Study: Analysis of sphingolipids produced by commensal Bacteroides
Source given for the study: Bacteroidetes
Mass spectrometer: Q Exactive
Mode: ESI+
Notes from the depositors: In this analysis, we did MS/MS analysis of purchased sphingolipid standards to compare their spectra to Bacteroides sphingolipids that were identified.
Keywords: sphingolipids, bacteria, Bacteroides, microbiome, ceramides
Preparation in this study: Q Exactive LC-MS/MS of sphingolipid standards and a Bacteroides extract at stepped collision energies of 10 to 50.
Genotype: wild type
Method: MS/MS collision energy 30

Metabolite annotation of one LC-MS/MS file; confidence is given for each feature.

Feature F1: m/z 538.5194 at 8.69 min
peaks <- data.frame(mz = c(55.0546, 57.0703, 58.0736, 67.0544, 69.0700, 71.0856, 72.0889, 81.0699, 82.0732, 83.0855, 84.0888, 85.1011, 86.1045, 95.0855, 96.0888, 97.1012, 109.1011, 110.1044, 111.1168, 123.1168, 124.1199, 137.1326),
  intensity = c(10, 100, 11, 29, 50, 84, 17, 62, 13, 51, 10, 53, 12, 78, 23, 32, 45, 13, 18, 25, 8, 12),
  ann = c("C4H7+", "C4H9+", NA, "C5H7+", "C5H9+", "C5H11+", NA, "C6H9+", NA, "C6H11+", NA, "C6H13+", NA, "C7H11+", NA, "C7H13+", "C8H13+", NA, "C8H15+", "C9H15+", NA, "C10H17+"))
Assignment: Composition C34H68NO3+; not identified further.

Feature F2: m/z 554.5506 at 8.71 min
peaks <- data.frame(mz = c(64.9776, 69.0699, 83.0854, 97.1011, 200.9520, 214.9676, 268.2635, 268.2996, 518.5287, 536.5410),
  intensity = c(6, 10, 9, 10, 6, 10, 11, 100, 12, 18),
  ann = c(NA, "C5H9+", "C6H11+", "C7H13+", NA, NA, "C17H34NO+", "C18H38N+", "C35H68NO+", "C35H70NO2+"))
Assignment: Likely formula C35H71NO3 ([M+H]+, ion C35H72NO3+).

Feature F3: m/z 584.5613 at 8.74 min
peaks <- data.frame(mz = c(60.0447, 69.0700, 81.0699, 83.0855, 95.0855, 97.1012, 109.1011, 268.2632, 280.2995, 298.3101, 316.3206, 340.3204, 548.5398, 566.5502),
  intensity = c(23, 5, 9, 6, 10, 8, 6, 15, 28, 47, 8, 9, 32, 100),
  ann = c("C2H6NO+", "C5H9+", "C6H9+", "C6H11+", "C7H11+", "C7H13+", "C8H13+", "C17H34NO+", "C19H38N+", "C19H40NO+", "C19H42NO2+", "C21H42NO2+", "C36H70NO2+", "C36H72NO3+"))
Assignment: Likely formula C36H73NO4 ([M+H]+, ion C36H74NO4+).

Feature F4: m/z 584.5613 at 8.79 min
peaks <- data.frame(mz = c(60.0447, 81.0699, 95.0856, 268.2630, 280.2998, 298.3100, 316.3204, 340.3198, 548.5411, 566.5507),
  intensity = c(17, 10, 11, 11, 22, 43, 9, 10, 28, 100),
  ann = c("C2H6NO+", "C6H9+", "C7H11+", "C17H34NO+", "C19H38N+", "C19H40NO+", "C19H42NO2+", "C21H42NO2+", "C36H70NO2+", "C36H72NO3+"))
Assignment: Likely formula C36H73NO4 ([M+H]+, ion C36H74NO4+). Likely class: Sphingolipids.

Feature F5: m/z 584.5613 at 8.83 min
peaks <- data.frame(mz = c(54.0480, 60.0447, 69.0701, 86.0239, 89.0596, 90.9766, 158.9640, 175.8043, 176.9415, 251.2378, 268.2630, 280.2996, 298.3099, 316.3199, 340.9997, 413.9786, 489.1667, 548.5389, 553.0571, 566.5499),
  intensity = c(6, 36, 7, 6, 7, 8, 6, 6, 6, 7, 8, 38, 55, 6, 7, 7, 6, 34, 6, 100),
  ann = c(NA, "C2H6NO+", "C5H9+", "C3H4NO2+", NA, NA, NA, NA, NA, NA, "C17H34NO+", "C19H38N+", "C19H40NO+", "C19H42NO2+", NA, NA, NA, "C36H70NO2+", NA, "C36H72NO3+"))
Assignment: Likely formula C36H73NO4 ([M+H]+, ion C36H74NO4+). Likely class: Sphingolipids.

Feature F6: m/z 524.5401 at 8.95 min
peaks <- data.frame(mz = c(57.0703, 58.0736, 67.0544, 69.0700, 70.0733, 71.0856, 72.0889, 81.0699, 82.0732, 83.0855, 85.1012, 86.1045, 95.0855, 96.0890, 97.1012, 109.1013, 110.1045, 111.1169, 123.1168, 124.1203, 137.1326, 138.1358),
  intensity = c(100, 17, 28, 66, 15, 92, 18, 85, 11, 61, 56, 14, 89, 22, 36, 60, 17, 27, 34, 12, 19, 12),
  ann = c("C4H9+", NA, "C5H7+", "C5H9+", NA, "C5H11+", NA, "C6H9+", NA, "C6H11+", "C6H13+", NA, "C7H11+", NA, "C7H13+", "C8H13+", NA, "C8H15+", "C9H15+", NA, "C10H17+", NA))
Assignment: Composition C34H70NO2+; not identified further.

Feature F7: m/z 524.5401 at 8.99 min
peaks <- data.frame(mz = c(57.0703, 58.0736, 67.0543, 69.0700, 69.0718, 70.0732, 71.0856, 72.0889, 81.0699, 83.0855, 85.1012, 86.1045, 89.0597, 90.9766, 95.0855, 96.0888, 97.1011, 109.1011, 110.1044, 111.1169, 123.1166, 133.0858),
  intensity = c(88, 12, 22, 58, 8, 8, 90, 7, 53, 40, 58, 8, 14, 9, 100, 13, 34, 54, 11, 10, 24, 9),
  ann = c("C4H9+", NA, "C5H7+", "C5H9+", NA, NA, "C5H11+", NA, "C6H9+", "C6H11+", "C6H13+", NA, NA, NA, "C7H11+", NA, "C7H13+", "C8H13+", NA, "C8H15+", "C9H15+", NA))
Assignment: Composition C34H70NO2+; not identified further.

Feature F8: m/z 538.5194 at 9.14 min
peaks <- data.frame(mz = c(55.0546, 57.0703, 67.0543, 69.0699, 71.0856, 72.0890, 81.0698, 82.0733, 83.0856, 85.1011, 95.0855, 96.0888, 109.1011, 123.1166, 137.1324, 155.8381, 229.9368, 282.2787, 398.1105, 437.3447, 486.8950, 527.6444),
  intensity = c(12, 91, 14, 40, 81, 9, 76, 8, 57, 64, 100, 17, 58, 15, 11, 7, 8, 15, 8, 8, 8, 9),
  ann = c("C4H7+", "C4H9+", "C5H7+", "C5H9+", "C5H11+", NA, "C6H9+", NA, "C6H11+", "C6H13+", "C7H11+", NA, "C8H13+", "C9H15+", "C10H17+", NA, NA, "C18H36NO+", NA, NA, NA, NA))
Assignment: Likely formula C34H67NO3 ([M+H]+, ion C34H68NO3+).
Possible structures for C34H67NO3 [M+H]+ (probability): 0.10 2-(hexadecanoylamino)ethyl hexadecanoate, CCCCCCCCCCCCCCCC(=O)NCCOC(=O)CCCCCCCCCCCCCCC | 0.90 other

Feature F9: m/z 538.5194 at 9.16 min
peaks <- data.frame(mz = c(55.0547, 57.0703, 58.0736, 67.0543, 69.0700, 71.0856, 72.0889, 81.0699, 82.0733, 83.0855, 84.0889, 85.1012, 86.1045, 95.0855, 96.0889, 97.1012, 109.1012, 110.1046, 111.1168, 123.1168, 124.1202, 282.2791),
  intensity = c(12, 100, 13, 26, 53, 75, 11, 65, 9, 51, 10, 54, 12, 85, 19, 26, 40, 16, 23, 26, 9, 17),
  ann = c("C4H7+", "C4H9+", NA, "C5H7+", "C5H9+", "C5H11+", NA, "C6H9+", NA, "C6H11+", NA, "C6H13+", NA, "C7H11+", NA, "C7H13+", "C8H13+", NA, "C8H15+", "C9H15+", NA, "C18H36NO+"))
Assignment: Likely formula C34H67NO3 ([M+H]+, ion C34H68NO3+).
Possible structures for C34H67NO3 [M+H]+ (probability): 0.10 2-(hexadecanoylamino)ethyl hexadecanoate, CCCCCCCCCCCCCCCC(=O)NCCOC(=O)CCCCCCCCCCCCCCC | 0.90 other

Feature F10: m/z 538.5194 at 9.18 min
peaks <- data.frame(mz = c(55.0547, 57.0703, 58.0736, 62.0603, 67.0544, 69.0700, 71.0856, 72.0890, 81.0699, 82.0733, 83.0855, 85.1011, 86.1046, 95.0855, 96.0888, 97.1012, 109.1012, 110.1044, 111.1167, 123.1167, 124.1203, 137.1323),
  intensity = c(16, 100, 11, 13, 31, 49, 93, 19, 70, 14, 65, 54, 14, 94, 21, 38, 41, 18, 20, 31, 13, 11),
  ann = c("C4H7+", "C4H9+", NA, "C2H8NO+", "C5H7+", "C5H9+", "C5H11+", NA, "C6H9+", NA, "C6H11+", "C6H13+", NA, "C7H11+", NA, "C7H13+", "C8H13+", NA, "C8H15+", "C9H15+", NA, "C10H17+"))
Assignment: Composition C34H68NO3+; not identified further.
